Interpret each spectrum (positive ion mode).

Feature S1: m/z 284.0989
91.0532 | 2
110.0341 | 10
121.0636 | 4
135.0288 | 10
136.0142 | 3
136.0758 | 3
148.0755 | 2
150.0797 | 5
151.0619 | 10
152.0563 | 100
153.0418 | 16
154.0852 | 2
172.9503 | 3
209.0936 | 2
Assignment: Likely formula C10H13N5O5 ([M+H]+, ion C10H14N5O5+). Retention 0.4 min.
Structure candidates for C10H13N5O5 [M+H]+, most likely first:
Guanosine, Nc1nc2c(ncn2C2OC(CO)C(O)C2O)c(=O)[nH]1: 42%
none of these: 58%
Peak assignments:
153.0418 C7H7NO3+•
152.0563 C5H6N5O+ loss of C5H8O4
151.0619 C8H9NO2+•
110.0341 C4H4N3O+ loss of C6H10N2O4

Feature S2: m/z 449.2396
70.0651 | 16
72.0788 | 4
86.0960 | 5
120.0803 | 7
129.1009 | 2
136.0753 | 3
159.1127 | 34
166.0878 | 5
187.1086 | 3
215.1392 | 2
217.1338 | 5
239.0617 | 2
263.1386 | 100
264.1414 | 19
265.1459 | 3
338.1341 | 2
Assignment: Likely formula C22H32N4O6 ([M+H]+, ion C22H33N4O6+). Retention 3.4 min.
Structure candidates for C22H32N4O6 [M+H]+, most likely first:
CC(C)C(NC(=O)C(N)CO)C(=O)N1CCCC1C(=O)NC(Cc1ccccc1)C(=O)O (in silico): 22%
none of these: 78%
Peak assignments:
263.1386 C14H19N2O3+ loss of C8H14N2O3
159.1127 C7H15N2O2+
120.0803 C8H10N+
86.0960 C5H12N+
70.0651 C4H8N+

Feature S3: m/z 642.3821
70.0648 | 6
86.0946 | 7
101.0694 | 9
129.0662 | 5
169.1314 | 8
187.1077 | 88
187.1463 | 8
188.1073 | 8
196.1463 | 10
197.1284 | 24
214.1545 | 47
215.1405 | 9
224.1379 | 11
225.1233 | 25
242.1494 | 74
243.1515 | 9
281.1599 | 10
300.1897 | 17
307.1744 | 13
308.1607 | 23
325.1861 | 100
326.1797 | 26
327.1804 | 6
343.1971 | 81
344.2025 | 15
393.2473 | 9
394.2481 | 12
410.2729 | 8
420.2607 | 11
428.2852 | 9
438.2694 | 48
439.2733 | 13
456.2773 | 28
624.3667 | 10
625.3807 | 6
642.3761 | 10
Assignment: Likely formula C29H51N7O9 ([M+H]+, ion C29H52N7O9+). Retention 3.5 min.
Peak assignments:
642.3761 C29H52N7O9+ precursor
624.3667 C29H50N7O8+ loss of H2O
343.1971 C15H27N4O5+
325.1861 C15H25N4O4+
300.1897 C14H26N3O4+
281.1599 C13H21N4O3+
242.1494 C11H20N3O3+
225.1233 C11H17N2O3+
224.1379 C11H18N3O2+
214.1545 C10H20N3O2+
197.1284 C10H17N2O2+
187.1077 C8H15N2O3+
129.0662 C5H9N2O2+
70.0648 C4H8N+

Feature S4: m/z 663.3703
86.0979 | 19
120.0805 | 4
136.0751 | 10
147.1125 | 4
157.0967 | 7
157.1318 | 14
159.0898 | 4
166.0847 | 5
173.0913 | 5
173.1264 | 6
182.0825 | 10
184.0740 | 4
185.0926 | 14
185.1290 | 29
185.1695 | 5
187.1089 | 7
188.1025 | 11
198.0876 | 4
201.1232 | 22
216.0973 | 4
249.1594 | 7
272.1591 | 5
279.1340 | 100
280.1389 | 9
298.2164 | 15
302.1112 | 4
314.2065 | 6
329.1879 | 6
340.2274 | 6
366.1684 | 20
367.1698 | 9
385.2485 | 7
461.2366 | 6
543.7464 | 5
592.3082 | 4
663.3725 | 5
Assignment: Likely formula C32H50N6O9 ([M+H]+, ion C32H51N6O9+). Retention 3.6 min.
Peak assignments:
663.3725 C32H51N6O9+ precursor
461.2366 C23H33N4O6+
385.2485 C23H33N2O3+
366.1684 C22H24NO4+
340.2274 C22H30NO2+
329.1879 C24H25O+
314.2065 C15H28N3O4+
298.2164 C20H28NO+
272.1591 C12H22N3O4+
249.1594 C14H21N2O2+
201.1232 C9H17N2O3+
188.1025 C7H14N3O3+
182.0825 C12H10N2+•
173.0913 C7H13N2O3+
157.0967 C7H13N2O2+
147.1125 C6H15N2O2+
136.0751 C8H10NO+
120.0805 C8H10N+

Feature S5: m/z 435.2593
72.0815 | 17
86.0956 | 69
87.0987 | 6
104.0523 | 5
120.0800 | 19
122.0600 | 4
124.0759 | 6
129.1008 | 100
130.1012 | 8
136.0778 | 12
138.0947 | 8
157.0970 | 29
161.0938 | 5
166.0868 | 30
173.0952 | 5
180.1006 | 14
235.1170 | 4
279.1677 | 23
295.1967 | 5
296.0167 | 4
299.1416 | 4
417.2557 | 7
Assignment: The ion is C22H35N4O5+. Another ion of the same compound would help confirm this. Retention 3.8 min.
Peak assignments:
295.1967 C11H27N4O5+ loss of C11H8
235.1170 C11H15N4O2+
180.1006 C10H14NO2+
173.0952 C12H13O+
157.0970 C7H13N2O2+
129.1008 C6H13N2O+
124.0759 C7H10NO+
122.0600 C7H8NO+
120.0800 C8H10N+
86.0956 C5H12N+
72.0815 C4H10N+

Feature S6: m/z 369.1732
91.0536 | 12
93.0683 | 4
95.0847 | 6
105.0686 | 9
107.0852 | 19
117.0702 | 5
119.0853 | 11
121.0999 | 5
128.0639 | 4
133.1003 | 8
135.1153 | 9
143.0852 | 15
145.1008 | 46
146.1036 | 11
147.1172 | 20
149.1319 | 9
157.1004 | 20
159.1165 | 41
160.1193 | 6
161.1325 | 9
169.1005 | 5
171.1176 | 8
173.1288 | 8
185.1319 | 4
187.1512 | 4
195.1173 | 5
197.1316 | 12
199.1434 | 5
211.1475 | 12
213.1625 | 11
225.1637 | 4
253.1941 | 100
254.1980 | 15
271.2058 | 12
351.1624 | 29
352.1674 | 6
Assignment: [M+H]+ of C19H28O5S. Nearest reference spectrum dehydroepiandrosterone sulfate, CC12CCC3C(CC=C4CC(OS(=O)(=O)O)CCC43C)C1CCC2=O; the fit is partial, so an isomer is as likely. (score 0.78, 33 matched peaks). Retention 4.3 min.
Peak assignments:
351.1624 C19H27O4S+ loss of H2O
271.2058 C19H27O+ loss of H2O4S
225.1637 C17H21+ loss of C2H8O5S
213.1625 C16H21+ loss of C3H8O5S
211.1475 C16H19+ loss of C3H10O5S
197.1316 C15H17+ loss of C4H12O5S
187.1512 C11H23S+ loss of C8H6O5
185.1319 C14H17+ loss of C5H12O5S
169.1005 C13H13+
159.1165 C12H15+
157.1004 C12H13+
149.1319 C11H17+
147.1172 C11H15+
145.1008 C11H13+
143.0852 C11H11+
133.1003 C10H13+
121.0999 C9H13+
119.0853 C9H11+
117.0702 C9H9+
107.0852 C8H11+
105.0686 C8H9+

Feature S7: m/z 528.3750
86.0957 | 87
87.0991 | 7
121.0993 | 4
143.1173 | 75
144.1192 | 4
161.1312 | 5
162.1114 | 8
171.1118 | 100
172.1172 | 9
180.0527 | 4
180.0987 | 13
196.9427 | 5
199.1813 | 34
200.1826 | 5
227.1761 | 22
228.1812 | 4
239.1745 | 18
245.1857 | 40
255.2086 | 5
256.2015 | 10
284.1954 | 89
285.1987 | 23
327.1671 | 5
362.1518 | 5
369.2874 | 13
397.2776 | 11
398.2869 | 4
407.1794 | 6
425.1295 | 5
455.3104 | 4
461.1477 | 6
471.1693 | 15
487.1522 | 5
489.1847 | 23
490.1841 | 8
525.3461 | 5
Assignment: Likely formula C26H49N5O6 ([M+H]+, ion C26H50N5O6+). Retention 4.4 min.
Peak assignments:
455.3104 C24H43N2O6+ loss of C2H7N3
397.2776 C20H37N4O4+ loss of C6H13NO2
369.2874 C24H37N2O+ loss of C2H13N3O5
284.1954 C14H26N3O3+
256.2015 C13H26N3O2+
255.2086 C19H27+
245.1857 C12H25N2O3+
239.1745 C13H23N2O2+
171.1118 C8H15N2O2+
162.1114 C7H16NO3+
161.1312 C12H17+
143.1173 C7H15N2O+
86.0957 C5H12N+

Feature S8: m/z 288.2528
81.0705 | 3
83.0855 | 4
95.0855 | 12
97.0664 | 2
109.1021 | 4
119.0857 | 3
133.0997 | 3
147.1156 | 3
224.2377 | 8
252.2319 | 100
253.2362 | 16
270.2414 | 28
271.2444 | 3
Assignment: Likely formula C16H33NO3 ([M+H]+, ion C16H34NO3+). Retention 4.6 min.
Peak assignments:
270.2414 C16H32NO2+ loss of H2O
252.2319 C16H30NO+ loss of 2 H2O
95.0855 C7H11+ loss of C9H23NO3
83.0855 C6H11+

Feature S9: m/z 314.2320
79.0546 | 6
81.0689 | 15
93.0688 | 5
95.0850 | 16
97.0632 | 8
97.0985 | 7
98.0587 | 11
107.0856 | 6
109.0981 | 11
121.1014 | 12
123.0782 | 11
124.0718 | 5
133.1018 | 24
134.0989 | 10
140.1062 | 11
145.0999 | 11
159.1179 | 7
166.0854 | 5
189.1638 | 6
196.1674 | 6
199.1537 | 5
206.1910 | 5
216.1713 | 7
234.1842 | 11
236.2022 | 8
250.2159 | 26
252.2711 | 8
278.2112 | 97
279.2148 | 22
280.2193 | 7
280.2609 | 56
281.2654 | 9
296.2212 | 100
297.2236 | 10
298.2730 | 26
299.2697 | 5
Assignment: The ion is C17H32NO4+. Retention 5.1 min.
Peak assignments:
296.2212 C17H30NO3+ loss of H2O
278.2112 C17H28NO2+ loss of 2 H2O
250.2159 C16H28NO+ loss of CH2O2 + H2O
234.1842 C15H24NO+ loss of C2H8O3
189.1638 C14H21+ loss of C3H11NO4
166.0854 C9H12NO2+ loss of C8H20O2
145.0999 C11H13+ loss of C6H19NO4
140.1062 C8H14NO+ loss of C9H18O3
121.1014 C9H13+ loss of C8H19NO4
107.0856 C8H11+
98.0587 C5H8NO+
95.0850 C7H11+
93.0688 C7H9+
81.0689 C6H9+
79.0546 C6H7+

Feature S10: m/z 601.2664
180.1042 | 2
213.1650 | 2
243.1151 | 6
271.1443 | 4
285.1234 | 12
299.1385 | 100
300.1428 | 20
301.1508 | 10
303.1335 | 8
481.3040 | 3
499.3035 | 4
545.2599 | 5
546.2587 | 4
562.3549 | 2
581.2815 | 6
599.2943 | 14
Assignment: Likely formula C33H36N4O7 ([M+H]+, ion C33H37N4O7+). Retention 5.3 min.
Peak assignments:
545.2599 C32H37N2O6+ loss of CN2O
303.1335 C16H19N2O4+
299.1385 C17H19N2O3+
285.1234 C16H17N2O3+
243.1151 C19H15+

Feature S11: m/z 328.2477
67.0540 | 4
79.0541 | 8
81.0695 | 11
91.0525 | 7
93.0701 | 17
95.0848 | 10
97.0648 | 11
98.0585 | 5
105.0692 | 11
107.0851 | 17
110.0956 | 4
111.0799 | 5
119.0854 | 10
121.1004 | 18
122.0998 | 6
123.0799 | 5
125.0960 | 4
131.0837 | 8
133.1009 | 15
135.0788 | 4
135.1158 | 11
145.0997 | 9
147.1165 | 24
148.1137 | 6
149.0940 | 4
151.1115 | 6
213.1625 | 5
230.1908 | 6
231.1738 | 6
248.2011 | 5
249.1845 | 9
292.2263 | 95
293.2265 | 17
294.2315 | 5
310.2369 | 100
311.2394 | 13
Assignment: The ion is C18H34NO4+. Retention 5.3 min.
Peak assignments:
310.2369 C18H32NO3+ loss of H2O
292.2263 C18H30NO2+ loss of 2 H2O
249.1845 C16H25O2+ loss of C2H9NO2
248.2011 C16H26NO+ loss of C2H8O3
231.1738 C16H23O+ loss of C2H11NO3
213.1625 C16H21+ loss of C2H13NO4
151.1115 C10H15O+ loss of C8H19NO3
147.1165 C11H15+ loss of C7H19NO4
145.0997 C11H13+ loss of C7H21NO4
135.1158 C10H15+ loss of C8H19NO4
133.1009 C10H13+ loss of C8H21NO4
123.0799 C8H11O+
121.1004 C9H13+
119.0854 C9H11+
111.0799 C7H11O+
107.0851 C8H11+
105.0692 C8H9+
97.0648 C6H9O+
95.0848 C7H11+
93.0701 C7H9+
81.0695 C6H9+
79.0541 C6H7+
67.0540 C5H7+

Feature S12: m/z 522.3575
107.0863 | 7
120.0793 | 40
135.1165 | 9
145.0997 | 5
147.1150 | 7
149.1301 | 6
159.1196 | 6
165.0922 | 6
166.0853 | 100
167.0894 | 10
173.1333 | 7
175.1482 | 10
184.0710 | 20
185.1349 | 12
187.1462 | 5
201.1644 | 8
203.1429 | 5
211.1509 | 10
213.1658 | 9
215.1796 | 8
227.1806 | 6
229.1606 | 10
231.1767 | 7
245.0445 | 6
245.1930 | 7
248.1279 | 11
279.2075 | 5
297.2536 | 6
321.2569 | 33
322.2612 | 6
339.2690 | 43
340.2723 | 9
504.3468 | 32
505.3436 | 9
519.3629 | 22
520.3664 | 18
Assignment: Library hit: Phe-DCA; C33H49NO5; [M+H-H2O]+; CC(CCC(=O)NC(Cc1ccccc1)C(=O)O)C1CCC2C3CCC4CC(O)CCC4(C)C3CC(O)C12C. Ambiguous: Phenylalanine conjugated chenodeoxycholic acid (CC(CCC(=O)NC(Cc1ccccc1)C(=O)O)C1CCC2C3C(O)CC4CC(O)CCC4(C)C3CCC12C) fits too. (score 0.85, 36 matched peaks). Retention 6.5 min.
Peak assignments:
504.3468 C33H46NO3+ loss of H2O
321.2569 C24H33+
248.1279 C14H18NO3+
215.1796 C16H23+
203.1429 C14H19O+
175.1482 C13H19+
166.0853 C9H12NO2+
145.0997 C11H13+
135.1165 C10H15+

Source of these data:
Organism or sample type: Acinonyx jubatus
Acquired on: maXis
Method: C18 positive ESI maXis
Treatment: diet change to new meat diet
Health: healthy
Material: feces
Time: DAY 2
Data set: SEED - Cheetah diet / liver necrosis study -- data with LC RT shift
